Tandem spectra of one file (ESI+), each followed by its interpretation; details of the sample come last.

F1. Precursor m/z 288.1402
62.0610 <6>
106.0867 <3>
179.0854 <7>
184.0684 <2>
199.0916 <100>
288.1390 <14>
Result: The ion is C17H19FNO2+. tR 50.4 min.
Peak assignments: 62.0610 C2H8NO+; 179.0854 C14H11+; 199.0916 C14H12F+ (C3H7NO2 lost); 288.1390 C17H19FNO2+ (precursor)

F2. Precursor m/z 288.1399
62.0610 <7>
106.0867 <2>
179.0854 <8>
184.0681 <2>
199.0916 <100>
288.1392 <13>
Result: The ion is C17H19FNO2+. tR 50.4 min.
Peak assignments: 62.0610 C2H8NO+; 179.0854 C14H11+; 199.0916 C14H12F+ (C3H7NO2 lost); 288.1392 C17H19FNO2+ (precursor)

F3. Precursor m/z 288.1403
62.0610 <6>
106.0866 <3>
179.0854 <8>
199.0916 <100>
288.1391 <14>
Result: The ion is C17H19FNO2+. tR 50.5 min.
Peak assignments: 62.0610 C2H8NO+; 179.0854 C14H11+; 199.0916 C14H12F+ (C3H7NO2 lost); 288.1391 C17H19FNO2+ (precursor)

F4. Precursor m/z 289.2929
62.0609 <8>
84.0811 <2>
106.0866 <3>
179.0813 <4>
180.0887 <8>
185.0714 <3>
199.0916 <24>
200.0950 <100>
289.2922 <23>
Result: Unknown. tR 50.5 min.

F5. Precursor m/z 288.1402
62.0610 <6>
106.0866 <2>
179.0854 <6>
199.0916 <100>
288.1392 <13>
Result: The ion is C17H19FNO2+. tR 50.5 min.
Peak assignments: 62.0610 C2H8NO+; 179.0854 C14H11+; 199.0916 C14H12F+ (C3H7NO2 lost); 288.1392 C17H19FNO2+ (precursor)

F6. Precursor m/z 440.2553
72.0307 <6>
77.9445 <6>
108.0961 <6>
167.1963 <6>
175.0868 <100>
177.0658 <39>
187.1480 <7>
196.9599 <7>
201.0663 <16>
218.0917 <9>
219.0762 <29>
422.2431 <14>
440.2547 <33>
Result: Best ion formula, uncertain: C25H34N3O4+. tR 50.7 min.
Peak assignments: 175.0868 C10H11N2O+; 177.0658 C9H9N2O2+; 187.1480 C14H19+; 201.0663 C11H9N2O2+; 218.0917 C11H12N3O2+; 219.0762 C11H11N2O3+; 422.2431 C25H32N3O3+ (H2O lost); 440.2547 C25H34N3O4+ (precursor)

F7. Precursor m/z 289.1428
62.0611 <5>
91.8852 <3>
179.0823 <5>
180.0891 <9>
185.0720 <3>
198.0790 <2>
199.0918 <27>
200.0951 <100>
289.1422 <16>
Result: Unassigned. tR 50.8 min.

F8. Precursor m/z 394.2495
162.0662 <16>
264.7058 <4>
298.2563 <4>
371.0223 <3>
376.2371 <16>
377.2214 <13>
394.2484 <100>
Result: Best ion formula, uncertain: C24H32N3O2+. tR 51.1 min.
Peak assignments: 162.0662 C8H8N3O+; 376.2371 C24H30N3O+ (H2O lost); 377.2214 C24H29N2O2+ (NH3 lost); 394.2484 C24H32N3O2+ (precursor)

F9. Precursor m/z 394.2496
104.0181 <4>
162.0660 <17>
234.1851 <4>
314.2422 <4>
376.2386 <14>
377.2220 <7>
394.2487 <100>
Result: Best ion formula, uncertain: C24H32N3O2+. tR 51.1 min.
Peak assignments: 162.0660 C8H8N3O+; 234.1851 C15H24NO+; 376.2386 C24H30N3O+ (H2O lost); 377.2220 C24H29N2O2+ (NH3 lost); 394.2487 C24H32N3O2+ (precursor)

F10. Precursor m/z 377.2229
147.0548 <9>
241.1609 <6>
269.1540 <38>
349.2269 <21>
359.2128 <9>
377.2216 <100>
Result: Best ion formula, uncertain: C24H29N2O2+. tR 51.4 min.
Peak assignments: 147.0548 C8H7N2O+; 269.1540 C18H21O2+; 349.2269 C23H29N2O+ (CO lost); 359.2128 C24H27N2O+ (H2O lost); 377.2216 C24H29N2O2+ (precursor)

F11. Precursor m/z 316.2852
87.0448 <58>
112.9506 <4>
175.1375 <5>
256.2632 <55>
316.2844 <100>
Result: The ion is C18H38NO3+. tR 52.0 min.
Peak assignments: 87.0448 C4H7O2+; 256.2632 C16H34NO+ (C2H4O2 lost); 316.2844 C18H38NO3+ (precursor)

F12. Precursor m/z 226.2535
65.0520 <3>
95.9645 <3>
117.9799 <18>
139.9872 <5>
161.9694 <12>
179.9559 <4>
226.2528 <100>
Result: Unknown. tR 52.2 min.

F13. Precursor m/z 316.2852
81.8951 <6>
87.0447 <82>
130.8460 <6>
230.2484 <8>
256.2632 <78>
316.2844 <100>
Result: The ion is C18H38NO3+. tR 52.2 min.
Ranked candidates for C18H37NO3 [M+H]+: 2-[dodecyl(2-hydroxyethyl)amino]ethyl acetate, CCCCCCCCCCCCN(CCO)CCOC(C)=O 35%; other 65%
Peak assignments: 87.0447 C4H7O2+; 230.2484 C14H32NO+ (C4H6O2 lost); 256.2632 C16H34NO+ (C2H4O2 lost); 316.2844 C18H38NO3+ (precursor)

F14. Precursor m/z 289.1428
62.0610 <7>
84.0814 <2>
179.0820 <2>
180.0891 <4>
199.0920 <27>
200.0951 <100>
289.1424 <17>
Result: Unassigned. tR 52.3 min.

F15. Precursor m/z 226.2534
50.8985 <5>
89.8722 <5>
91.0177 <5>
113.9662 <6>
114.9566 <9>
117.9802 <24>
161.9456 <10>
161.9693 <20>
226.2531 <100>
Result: No confident match or formula. tR 52.3 min.

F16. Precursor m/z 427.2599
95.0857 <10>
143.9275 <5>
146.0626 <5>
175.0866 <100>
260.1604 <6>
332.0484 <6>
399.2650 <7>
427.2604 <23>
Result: The ion is C25H35N2O4+. tR 53.1 min.
Peak assignments: 95.0857 C7H11+; 175.0866 C10H11N2O+; 399.2650 C24H35N2O3+ (CO lost); 427.2604 C25H35N2O4+ (precursor)

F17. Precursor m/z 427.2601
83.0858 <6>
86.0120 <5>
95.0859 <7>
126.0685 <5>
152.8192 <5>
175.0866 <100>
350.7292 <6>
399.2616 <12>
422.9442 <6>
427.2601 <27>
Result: The ion is C25H35N2O4+. tR 53.2 min.
Peak assignments: 83.0858 C6H11+; 95.0859 C7H11+; 175.0866 C10H11N2O+; 427.2601 C25H35N2O4+ (precursor)

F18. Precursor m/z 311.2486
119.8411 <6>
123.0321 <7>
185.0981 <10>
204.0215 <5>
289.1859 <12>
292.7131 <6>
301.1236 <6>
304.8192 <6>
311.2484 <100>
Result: Unknown. tR 53.4 min.

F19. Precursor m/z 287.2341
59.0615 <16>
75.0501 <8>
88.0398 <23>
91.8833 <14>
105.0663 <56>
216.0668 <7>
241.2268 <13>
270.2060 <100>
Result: Likely formula C15H30N2O3 ([M+H]+, ion C15H31N2O3+). Class: Carboxylic acids and derivatives. tR 53.7 min.
Ranked candidates for C15H30N2O3 [M+H]+: CCCCCCCCCCCC(=O)NCC(N)C(=O)O (in silico) 16%; CCCCCCCCCCCC(=O)NC(CN)C(=O)O (in silico) 5%; other 79%
Peak assignments: 59.0615 C2H7N2+; 88.0398 C3H6NO2+; 105.0663 C3H9N2O2+; 241.2268 C14H29N2O+ (CH2O2 lost); 270.2060 C15H28NO3+ (NH3 lost)

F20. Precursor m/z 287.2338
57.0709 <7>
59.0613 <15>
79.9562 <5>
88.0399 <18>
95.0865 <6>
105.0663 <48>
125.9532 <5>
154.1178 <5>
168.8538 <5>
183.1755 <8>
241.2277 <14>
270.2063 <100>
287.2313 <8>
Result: Likely formula C15H30N2O3 ([M+H]+, ion C15H31N2O3+). tR 53.7 min.
Ranked candidates for C15H30N2O3 [M+H]+: CCCCCCCCCCCC(=O)NCC(N)C(=O)O (in silico) 16%; CCCCCCCCCCCC(=O)NC(CN)C(=O)O (in silico) 5%; other 79%
Peak assignments: 57.0709 C4H9+; 59.0613 C2H7N2+; 88.0399 C3H6NO2+; 95.0865 C7H11+; 105.0663 C3H9N2O2+; 183.1755 C12H23O+; 241.2277 C14H29N2O+ (CH2O2 lost); 270.2063 C15H28NO3+ (NH3 lost); 287.2313 C15H31N2O3+ (precursor)

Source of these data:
Source: Streptomyces coelicolor
Mass spectrometer: Diones UltiMate 3000
Preparation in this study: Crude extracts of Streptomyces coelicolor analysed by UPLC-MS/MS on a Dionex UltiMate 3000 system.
Data set: Streptomyces data August 2019
Keywords: Streptomyces
MassIVE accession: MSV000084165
